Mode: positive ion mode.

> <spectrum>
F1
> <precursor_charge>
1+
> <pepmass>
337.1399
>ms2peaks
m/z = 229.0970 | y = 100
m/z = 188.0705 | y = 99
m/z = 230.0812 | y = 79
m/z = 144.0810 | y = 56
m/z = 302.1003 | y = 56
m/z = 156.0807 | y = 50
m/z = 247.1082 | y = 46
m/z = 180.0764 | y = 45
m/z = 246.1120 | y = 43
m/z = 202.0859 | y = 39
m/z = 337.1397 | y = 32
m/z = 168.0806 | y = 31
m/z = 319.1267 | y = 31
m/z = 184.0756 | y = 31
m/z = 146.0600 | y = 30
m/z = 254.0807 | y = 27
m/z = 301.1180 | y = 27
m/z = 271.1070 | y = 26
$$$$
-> Formula only (level 4): C16H20N2O6, [M+H]+. Retention time: 1.4 min.
Fragment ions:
144.0810: C10H10N+
146.0600: C9H8NO+
156.0807: C11H10N+
168.0806: C12H10N+
184.0756: C12H10NO+
188.0705: C11H10NO2+
202.0859: C12H12NO2+
229.0970: C13H13N2O2+
230.0812: C13H12NO3+
246.1120: C14H16NO3+ loss of C2H5NO3
247.1082: C13H15N2O3+ loss of C3H6O3
254.0807: C15H12NO3+ loss of CH9NO3
271.1070: C15H15N2O3+ loss of CH6O3
301.1180: C16H17N2O4+ loss of 2 H2O
337.1397: C16H21N2O6+ precursor

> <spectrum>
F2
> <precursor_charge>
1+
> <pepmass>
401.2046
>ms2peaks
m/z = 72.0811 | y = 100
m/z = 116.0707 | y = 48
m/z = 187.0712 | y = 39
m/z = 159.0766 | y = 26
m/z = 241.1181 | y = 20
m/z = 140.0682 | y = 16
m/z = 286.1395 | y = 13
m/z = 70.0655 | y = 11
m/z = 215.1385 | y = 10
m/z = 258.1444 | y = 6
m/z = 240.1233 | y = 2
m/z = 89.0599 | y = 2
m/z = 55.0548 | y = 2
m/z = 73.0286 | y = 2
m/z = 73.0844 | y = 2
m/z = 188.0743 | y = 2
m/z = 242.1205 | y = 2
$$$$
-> Likely formula C17H28N4O7 ([M+H]+, ion C17H29N4O7+). Estimated probability 0.98. Retention time: 1.4 min.
Fragment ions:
70.0655: C4H8N+
72.0811: C4H10N+
116.0707: C5H10NO2+
159.0766: C6H11N2O3+
187.0712: C7H11N2O4+
215.1385: C10H19N2O3+
241.1181: C11H17N2O4+
258.1444: C11H20N3O4+
286.1395: C12H20N3O5+

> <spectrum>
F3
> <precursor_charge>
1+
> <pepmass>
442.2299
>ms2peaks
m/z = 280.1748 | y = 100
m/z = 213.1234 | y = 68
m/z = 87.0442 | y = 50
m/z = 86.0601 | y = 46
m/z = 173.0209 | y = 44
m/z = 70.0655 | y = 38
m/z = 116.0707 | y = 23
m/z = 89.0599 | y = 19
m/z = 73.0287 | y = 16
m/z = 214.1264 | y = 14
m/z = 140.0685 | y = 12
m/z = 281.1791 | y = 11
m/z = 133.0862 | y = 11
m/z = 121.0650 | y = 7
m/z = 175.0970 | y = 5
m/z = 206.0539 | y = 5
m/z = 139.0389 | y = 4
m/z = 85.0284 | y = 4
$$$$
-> Composition C19H32N5O7+; not identified further. This ion alone may not settle the call. Estimated probability 0.95. Retention time: 1.5 min.
Fragment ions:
70.0655: C4H8N+
73.0287: C3H5O2+
85.0284: C4H5O2+
86.0601: C4H8NO+
87.0442: C4H7O2+
89.0599: C4H9O2+
116.0707: C5H10NO2+
121.0650: C8H9O+
133.0862: C6H13O3+
139.0389: C7H7O3+
140.0685: C5H8N4O+•
213.1234: C10H17N2O3+
280.1748: C12H26NO6+

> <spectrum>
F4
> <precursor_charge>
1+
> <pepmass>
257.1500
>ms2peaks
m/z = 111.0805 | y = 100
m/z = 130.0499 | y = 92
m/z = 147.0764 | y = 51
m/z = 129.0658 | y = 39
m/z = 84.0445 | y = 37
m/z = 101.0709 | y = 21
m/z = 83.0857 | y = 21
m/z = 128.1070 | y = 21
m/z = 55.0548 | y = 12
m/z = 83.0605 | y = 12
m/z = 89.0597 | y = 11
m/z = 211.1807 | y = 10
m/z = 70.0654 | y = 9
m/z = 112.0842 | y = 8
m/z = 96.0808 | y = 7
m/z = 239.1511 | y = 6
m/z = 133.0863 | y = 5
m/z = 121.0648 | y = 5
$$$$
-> Composition C12H21N2O4+; not identified further. Likely class: Carboxylic acids and derivatives. Estimated probability 1.00. Retention time: 1.5 min.
Fragment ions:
55.0548: C4H7+
70.0654: C4H8N+
83.0605: C4H7N2+
83.0857: C6H11+
84.0445: C4H6NO+
89.0597: C4H9O2+
96.0808: C6H10N+
101.0709: C4H9N2O+
111.0805: C7H11O+
121.0648: C8H9O+
128.1070: C7H14NO+
129.0658: C5H9N2O2+
130.0499: C5H8NO3+
133.0863: C6H13O3+
147.0764: C5H11N2O3+

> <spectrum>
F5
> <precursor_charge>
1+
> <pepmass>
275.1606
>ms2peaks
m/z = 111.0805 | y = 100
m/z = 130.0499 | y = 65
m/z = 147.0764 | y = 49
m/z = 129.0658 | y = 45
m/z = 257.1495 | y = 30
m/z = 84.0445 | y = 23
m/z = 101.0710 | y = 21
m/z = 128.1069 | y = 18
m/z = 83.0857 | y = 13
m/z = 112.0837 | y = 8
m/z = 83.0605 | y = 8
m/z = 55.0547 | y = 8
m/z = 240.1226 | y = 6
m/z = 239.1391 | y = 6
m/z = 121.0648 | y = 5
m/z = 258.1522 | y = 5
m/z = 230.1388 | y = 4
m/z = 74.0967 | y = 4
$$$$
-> Likely formula C12H22N2O5 ([M+H]+, ion C12H23N2O5+). Likely class: Carboxylic acids and derivatives. Estimated probability 0.99. Retention time: 1.5 min.
Fragment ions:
55.0547: C4H7+
83.0605: C4H7N2+
83.0857: C6H11+
84.0445: C4H6NO+
101.0710: C4H9N2O+
111.0805: C7H11O+
121.0648: C8H9O+
128.1069: C7H14NO+
129.0658: C5H9N2O2+
130.0499: C5H8NO3+
147.0764: C5H11N2O3+
230.1388: C11H20NO4+ loss of CH3NO
239.1391: C12H19N2O3+ loss of 2 H2O
240.1226: C12H18NO4+ loss of H2O + NH3
257.1495: C12H21N2O4+ loss of H2O
Possible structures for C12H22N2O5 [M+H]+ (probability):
N(2)-(3-hydroxy-3-methylhexanoyl)-glutamine, CCCC(C)(O)CC(=O)NC(CCC(N)=O)C(=O)O (0.30)
5-amino-2-(3-hydroxyheptanoylamino)-5-oxopentanoic acid, CCCCC(O)CC(=O)NC(CCC(N)=O)C(=O)O (in silico) (0.03)
other (0.67)

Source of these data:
Species: Homo sapiens
Acquired on: Q Exactive
Material: feces
Extract: ethanol-water (9:1)
Time: day 9
Method: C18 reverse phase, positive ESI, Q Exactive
Keywords: SEED, untargeted metabolomics, fecal
MassIVE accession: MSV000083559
